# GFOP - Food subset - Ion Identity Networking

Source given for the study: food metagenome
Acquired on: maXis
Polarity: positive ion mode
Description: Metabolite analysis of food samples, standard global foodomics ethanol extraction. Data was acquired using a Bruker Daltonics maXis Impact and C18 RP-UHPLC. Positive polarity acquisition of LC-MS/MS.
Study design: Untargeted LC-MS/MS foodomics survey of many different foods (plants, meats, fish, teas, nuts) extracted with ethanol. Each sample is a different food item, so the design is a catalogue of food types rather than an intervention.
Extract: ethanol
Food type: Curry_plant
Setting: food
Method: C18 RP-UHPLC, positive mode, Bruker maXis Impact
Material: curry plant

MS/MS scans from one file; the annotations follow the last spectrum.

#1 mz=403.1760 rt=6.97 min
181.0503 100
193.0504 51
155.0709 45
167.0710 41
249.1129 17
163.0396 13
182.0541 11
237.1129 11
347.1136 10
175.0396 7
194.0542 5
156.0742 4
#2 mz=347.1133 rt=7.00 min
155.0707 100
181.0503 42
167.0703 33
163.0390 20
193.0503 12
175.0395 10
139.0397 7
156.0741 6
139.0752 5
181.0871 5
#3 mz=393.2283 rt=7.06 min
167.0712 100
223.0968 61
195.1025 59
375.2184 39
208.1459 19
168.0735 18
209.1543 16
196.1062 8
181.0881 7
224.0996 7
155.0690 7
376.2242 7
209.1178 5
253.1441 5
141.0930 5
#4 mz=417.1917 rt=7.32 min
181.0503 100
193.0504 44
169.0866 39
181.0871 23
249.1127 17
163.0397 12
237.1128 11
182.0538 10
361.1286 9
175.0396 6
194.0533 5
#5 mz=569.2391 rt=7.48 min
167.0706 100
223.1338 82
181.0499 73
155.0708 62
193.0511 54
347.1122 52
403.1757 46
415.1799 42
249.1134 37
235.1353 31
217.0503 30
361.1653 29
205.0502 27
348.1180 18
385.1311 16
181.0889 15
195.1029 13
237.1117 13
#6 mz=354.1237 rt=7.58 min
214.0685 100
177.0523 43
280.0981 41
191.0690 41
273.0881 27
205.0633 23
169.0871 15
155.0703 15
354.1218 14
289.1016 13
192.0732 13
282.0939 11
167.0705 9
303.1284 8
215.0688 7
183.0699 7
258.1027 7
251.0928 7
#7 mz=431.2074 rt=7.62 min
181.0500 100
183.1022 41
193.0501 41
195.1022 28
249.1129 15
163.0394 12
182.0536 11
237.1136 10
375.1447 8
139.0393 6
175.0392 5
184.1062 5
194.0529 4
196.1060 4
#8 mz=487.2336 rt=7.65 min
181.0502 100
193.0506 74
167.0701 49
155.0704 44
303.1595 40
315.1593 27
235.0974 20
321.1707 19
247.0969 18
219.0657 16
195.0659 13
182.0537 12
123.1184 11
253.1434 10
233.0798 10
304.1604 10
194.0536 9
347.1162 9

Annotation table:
1 (403.1760): Tentative: Arzanol (C22H26O7, [M+H]+), c1(=O)oc(CC)c(C)c(O)c1Cc1c(O)c(CC=C(C)C)c(O)c(C(C)=O)c1O, or a close isomer. Compound class: Organic oxygen compounds > Organooxygen compounds.
Assigned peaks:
  181.0503 C9H9O4+
  193.0504 C10H9O4+
  237.1129 C13H17O4+
  249.1129 C14H17O4+
  347.1136 C18H19O7+
2 (347.1133): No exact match. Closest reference: Arzanol, CCc1oc(=O)c(Cc2c(O)c(CC=C(C)C)c(O)c(C(C)=O)c2O)c(O)c1C ([M+H]+ 403.1751), shifted by -56.0626 (-C4H8). Formula C18H18O7, [M+H]+. The formula is firmer than the structure.
Assigned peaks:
  163.0390 C9H7O3+
  175.0395 C10H7O3+
  181.0503 C9H9O4+
  193.0503 C10H9O4+
3 (393.2283): Likely formula C22H32O6 ([M+H]+, ion C22H33O6+).
Assigned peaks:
  195.1025 C11H15O3+
  208.1459 C13H20O2+•
  209.1178 C12H17O3+
  209.1543 C13H21O2+
  223.0968 C12H15O4+
  253.1441 C14H21O4+
  375.2184 C22H31O5+
4 (417.1917): The ion is C23H29O7+. Likely class: Organooxygen compounds.
Assigned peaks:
  163.0397 C9H7O3+
  169.0866 C9H13O3+
  175.0396 C10H7O3+
  181.0503 C9H9O4+
  181.0871 C10H13O3+
  193.0504 C10H9O4+
  237.1128 C13H17O4+
  249.1127 C14H17O4+
  361.1286 C19H21O7+
5 (569.2391): Likely formula C31H36O10 ([M+H]+, ion C31H37O10+). Likely class: Organooxygen compounds.
Assigned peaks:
  181.0499 C9H9O4+
  193.0511 C10H9O4+
  195.1029 C11H15O3+
  205.0502 C11H9O4+
  217.0503 C12H9O4+
  223.1338 C13H19O3+
  237.1117 C13H17O4+
  249.1134 C14H17O4+
  347.1122 C18H19O7+
  361.1653 C20H25O6+
  385.1311 C21H21O7+
  403.1757 C22H27O7+
6 (354.1237): Unassigned.
7 (431.2074): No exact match. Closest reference: Arzanol, CCc1oc(=O)c(Cc2c(O)c(CC=C(C)C)c(O)c(C(C)=O)c2O)c(O)c1C ([M+H]+ 403.1751), shifted by +28.0313 (+C2H4). That gives C24H30O7 ([M+H]+). The link is tentative.
Assigned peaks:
  181.0500 C9H9O4+
  183.1022 C10H15O3+
  193.0501 C10H9O4+
  195.1022 C11H15O3+
  237.1136 C13H17O4+
  249.1129 C14H17O4+
  375.1447 C20H23O7+
8 (487.2336): Likely formula C27H34O8 ([M+H]+, ion C27H35O8+).
Assigned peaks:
  181.0502 C9H9O4+
  193.0506 C10H9O4+
  195.0659 C10H11O4+
  219.0657 C12H11O4+
  235.0974 C13H15O4+
  247.0969 C14H15O4+
  253.1434 C14H21O4+
  303.1595 C18H23O4+
  315.1593 C19H23O4+
  321.1707 C18H25O5+
